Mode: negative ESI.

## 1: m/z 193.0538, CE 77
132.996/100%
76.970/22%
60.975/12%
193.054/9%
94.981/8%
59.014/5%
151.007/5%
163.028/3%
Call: Ion C7H13O4S-; neutral C7H14O4S, RDBE 1; structure open. Observed at 2.1 min.
Annotated peaks: 193.054: C7H13O4S- precursor; 151.007: C4H7O4S- (C3H6 lost); 132.996: C4H5O3S- (C3H8O lost); 94.981: CH3O3S- (C6H10O lost); 76.970: CHO2S- (C6H12O2 lost); 60.975: CHOS- (C6H12O3 lost); 59.014: C2H3O2- (C5H10O2S lost)

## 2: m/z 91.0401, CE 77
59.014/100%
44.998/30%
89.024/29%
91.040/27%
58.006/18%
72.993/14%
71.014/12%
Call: Ion formula C3H7O3-; adduct and structure open. Class: Organooxygen compounds. Observed at 2.1 min.
Annotated peaks: 91.040: C3H7O3- precursor; 59.014: C2H3O2- (CH4O lost); 44.998: CHO2- (C2H6O lost)

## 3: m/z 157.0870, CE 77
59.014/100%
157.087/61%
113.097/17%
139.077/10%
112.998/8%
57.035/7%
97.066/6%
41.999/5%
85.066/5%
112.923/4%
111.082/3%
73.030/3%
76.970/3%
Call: Likely formula C8H14O3 ([M-H]-, ion C8H13O3-). Observed at 2.1 min.
Annotated peaks: 157.087: C8H13O3- precursor; 139.077: C8H11O2- (H2O lost); 113.097: C7H13O- (CO2 lost); 97.066: C6H9O- (C2H4O2 lost); 85.066: C5H9O- (C3H4O2 lost); 59.014: C2H3O2- (C6H10O lost); 57.035: C3H5O- (C5H8O2 lost)

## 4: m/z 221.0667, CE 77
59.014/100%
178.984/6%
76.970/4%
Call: Ion formula C8H13O7-; adduct and structure open. Observed at 2.1 min.
Candidates for C8H14O7 [M-H]-, with the chance of each: CC(=O)OCC1OC(O)C(O)C(O)C1O: 0.10; CC(=O)OC(CO)C(O)C(O)C(O)C=O: 0.07; 6-O-Acetylglucose, CC(=O)OCC(O)C(O)C(O)C(O)C=O: 0.04; something else: 0.79
Annotated peaks: 59.014: C2H3O2- (C6H10O5 lost)

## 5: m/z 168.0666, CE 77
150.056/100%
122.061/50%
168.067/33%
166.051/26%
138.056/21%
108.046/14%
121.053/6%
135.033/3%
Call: pyridoxine, C8H11NO3, [M-H]-, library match (level 2). SMILES c1nc(C)c(O)c(CO)c1CO. (Organoheterocyclic compounds > Pyridines and derivatives). Observed at 2.1 min.
Annotated peaks: 168.067: C8H10NO3- precursor; 150.056: C8H8NO2- (H2O lost); 138.056: C7H8NO2- (CH2O lost); 122.061: C7H8NO- (CH2O2 lost); 108.046: C6H6NO- (C2H4O2 lost)

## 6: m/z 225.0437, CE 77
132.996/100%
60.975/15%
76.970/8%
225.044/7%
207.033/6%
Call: Likely formula C7H14O6S ([M-H]-, ion C7H13O6S-). Observed at 2.1 min.
Annotated peaks: 225.044: C7H13O6S- precursor; 207.033: C7H11O5S- (H2O lost); 132.996: C4H5O3S- (C3H8O3 lost); 76.970: CHO2S- (C6H12O4 lost); 60.975: CHOS- (C6H12O5 lost)

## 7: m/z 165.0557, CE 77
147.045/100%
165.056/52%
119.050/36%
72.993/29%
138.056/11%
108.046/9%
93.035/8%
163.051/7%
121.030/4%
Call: Ion formula C9H9O3-; adduct and structure open. Observed at 2.2 min.
Annotated peaks: 147.045: C9H7O2- (H2O lost); 121.030: C7H5O2- (C2H4O lost); 119.050: C8H7O- (CH2O2 lost); 93.035: C6H5O- (C3H4O2 lost); 72.993: C2HO3- (C7H8 lost)

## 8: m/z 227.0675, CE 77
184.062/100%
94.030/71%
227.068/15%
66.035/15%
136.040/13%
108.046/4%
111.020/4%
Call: [M-H]-, C9H12N2O5, O=c1ccn(C2CC(O)C(CO)O2)c(=O)[nH]1, deoxyuridine [level 2]. Observed at 2.2 min.
Annotated peaks: 227.068: C9H11N2O5- precursor; 184.062: C8H10NO4- (HNCO lost); 136.040: C7H6NO2- (C2H5NO3 lost); 111.020: C4H3N2O2- (piece *n1ccc(=O)[nH]c1=O); 108.046: C6H6NO- (C3H5NO4 lost); 94.030: C5H4NO- (C4H7NO4 lost); 66.035: C4H4N- (C5H7NO5 lost)

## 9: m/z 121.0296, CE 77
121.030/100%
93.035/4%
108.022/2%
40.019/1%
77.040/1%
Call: Ion formula C7H5O2-; adduct and structure open. Possibly formed in the source. Observed at 2.3 min.
Annotated peaks: 121.030: C7H5O2- precursor; 108.022: C6H4O2-•; 93.035: C6H5O- (CO lost); 77.040: C6H5- (CO2 lost)

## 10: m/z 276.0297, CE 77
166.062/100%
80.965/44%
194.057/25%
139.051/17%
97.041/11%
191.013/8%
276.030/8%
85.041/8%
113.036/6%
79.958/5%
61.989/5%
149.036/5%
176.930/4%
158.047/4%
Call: Ion formula C8H10N3O6S-; adduct and structure open. Observed at 2.3 min.
Annotated peaks: 276.030: C8H10N3O6S- precursor; 194.057: C8H8N3O3- (H2O3S lost); 191.013: C5H7N2O4S- (C3H3NO2 lost); 166.062: C7H8N3O2- (CH2O4S lost); 149.036: C7H5N2O2- (CH5NO4S lost); 139.051: C6H7N2O2- (C2H3NO4S lost); 113.036: C4H5N2O2- (C4H5NO4S lost); 97.041: C4H5N2O- (C4H5NO5S lost); 85.041: C3H5N2O- (C5H5NO5S lost); 80.965: HO3S- (C8H9N3O3 lost)

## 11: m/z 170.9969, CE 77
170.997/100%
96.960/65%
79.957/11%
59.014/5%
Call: Ion formula C3H7O6S-; adduct and structure open. Class: Organic sulfuric acids and derivatives. Observed at 2.3 min.
Annotated peaks: 170.997: C3H7O6S- precursor; 96.960: HO4S- (C3H6O2 lost); 59.014: C2H3O2- (CH4O4S lost)

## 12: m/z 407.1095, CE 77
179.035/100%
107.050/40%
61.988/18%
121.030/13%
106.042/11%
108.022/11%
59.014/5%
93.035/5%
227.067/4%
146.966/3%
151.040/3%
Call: Level 4: C18H19N2O9-. Observed at 2.3 min.
Annotated peaks: 227.067: C9H11N2O5- (C9H8O4 lost); 179.035: C9H7O4-; 121.030: C7H5O2-; 108.022: C6H4O2-•; 107.050: C7H7O-; 106.042: C7H6O-•; 93.035: C6H5O-; 59.014: C2H3O2-

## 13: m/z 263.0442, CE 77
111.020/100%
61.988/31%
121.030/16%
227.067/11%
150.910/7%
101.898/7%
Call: Ion formula C9H12ClN2O5-; adduct and structure open. Class: Pyrimidine nucleosides. Observed at 2.4 min.
Annotated peaks: 227.067: C9H11N2O5- (HCl lost); 121.030: C7H5O2- (C2H7ClN2O3 lost); 111.020: C4H3N2O2- (C5H9ClO3 lost)

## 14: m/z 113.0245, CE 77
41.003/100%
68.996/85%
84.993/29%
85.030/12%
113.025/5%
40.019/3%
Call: Likely formula C5H6O3 ([M-H]-, ion C5H5O3-). Observed at 2.4 min.
Candidates for C5H6O3 [M-H]-, with the chance of each: CC1=C(O)C(=O)CO1: 0.32; 5-hydroxy-2-oxopent-3-enal, O=CC(=O)C=CCO: 0.06; 4-hydroxy-3-methyl-2H-furan-5-one, CC1=C(O)C(=O)OC1: 0.03; something else: 0.59
Annotated peaks: 113.025: C5H5O3- precursor; 85.030: C4H5O2- (CO lost); 84.993: C3HO3- (C2H4 lost); 41.003: C2HO- (C3H4O2 lost)

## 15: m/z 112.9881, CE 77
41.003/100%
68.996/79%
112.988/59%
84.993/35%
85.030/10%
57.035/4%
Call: Likely formula C4H2O4 ([M-H]-, ion C4HO4-). Observed at 2.5 min.
Candidates for C4H2O4 [M-H]-, with the chance of each: 1,4-dioxine-2,3-dione, O=c1occoc1=O: 0.12; O=C1C=C(O)OC1=O (in silico): 0.09; 4-hydroxyfuran-2,3-dione, O=C1OC=C(O)C1=O: 0.09; something else: 0.70
Annotated peaks: 112.988: C4HO4- precursor; 84.993: C3HO3- (CO lost); 41.003: C2HO- (C2O3 lost)

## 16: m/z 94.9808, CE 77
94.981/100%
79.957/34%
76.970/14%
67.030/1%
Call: Likely formula CH4O3S ([M-H]-, ion CH3O3S-). Observed at 2.5 min.
Candidates for CH4O3S [M-H]-, with the chance of each: Methanesulfonic acid, CS(=O)(=O)O: 0.25; O=[SH](O)=CO: 0.03; something else: 0.72
Annotated peaks: 94.981: CH3O3S- precursor; 76.970: CHO2S- (H2O lost)

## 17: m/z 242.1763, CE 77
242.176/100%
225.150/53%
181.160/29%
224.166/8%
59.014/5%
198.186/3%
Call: Likely formula C13H25NO3 ([M-H]-, ion C13H24NO3-). Class: Fatty Acyls. Observed at 2.5 min.
Candidates for C13H25NO3 [M-H]-, with the chance of each: 13-amino-13-oxotridecanoic acid, NC(=O)CCCCCCCCCCCC(=O)O (in silico): 0.17; something else: 0.83
Annotated peaks: 242.176: C13H24NO3- precursor; 225.150: C13H21O3- (NH3 lost); 224.166: C13H22NO2- (H2O lost); 198.186: C12H24NO- (CO2 lost); 181.160: C12H21O- (CH3NO2 lost); 59.014: C2H3O2- (C11H21NO lost)

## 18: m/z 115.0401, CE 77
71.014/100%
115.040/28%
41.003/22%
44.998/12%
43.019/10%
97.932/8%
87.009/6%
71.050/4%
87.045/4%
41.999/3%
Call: Ion formula C5H7O3-; adduct and structure open. Observed at 2.7 min.
Annotated peaks: 115.040: C5H7O3- precursor; 87.009: C3H3O3- (C2H4 lost); 71.014: C3H3O2- (C2H4O lost); 44.998: CHO2- (C4H6O lost); 43.019: C2H3O- (C3H4O2 lost); 41.003: C2HO- (C3H6O2 lost)

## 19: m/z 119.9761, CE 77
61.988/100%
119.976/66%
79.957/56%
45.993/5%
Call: Ion formula C2H2NO3S-; adduct and structure open. Observed at 2.7 min.

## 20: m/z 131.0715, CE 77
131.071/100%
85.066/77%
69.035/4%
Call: Ion formula C6H11O3-; adduct and structure open. Class: Fatty Acyls. Observed at 2.7 min.
Annotated peaks: 131.071: C6H11O3- precursor; 85.066: C5H9O- (CH2O2 lost); 69.035: C4H5O- (C2H6O2 lost)

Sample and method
Source: Mus musculus
Mass spectrometer: Thermo orbitrap exploris 240
This injection: treatment: unlabeled BCAA; genotype: control (empty vector); material: differentiated brown adipocytes; chromatography: HILIC; ACQUITY UPLC BEH Amide (100 × 2.1mm, 1.7um)
Data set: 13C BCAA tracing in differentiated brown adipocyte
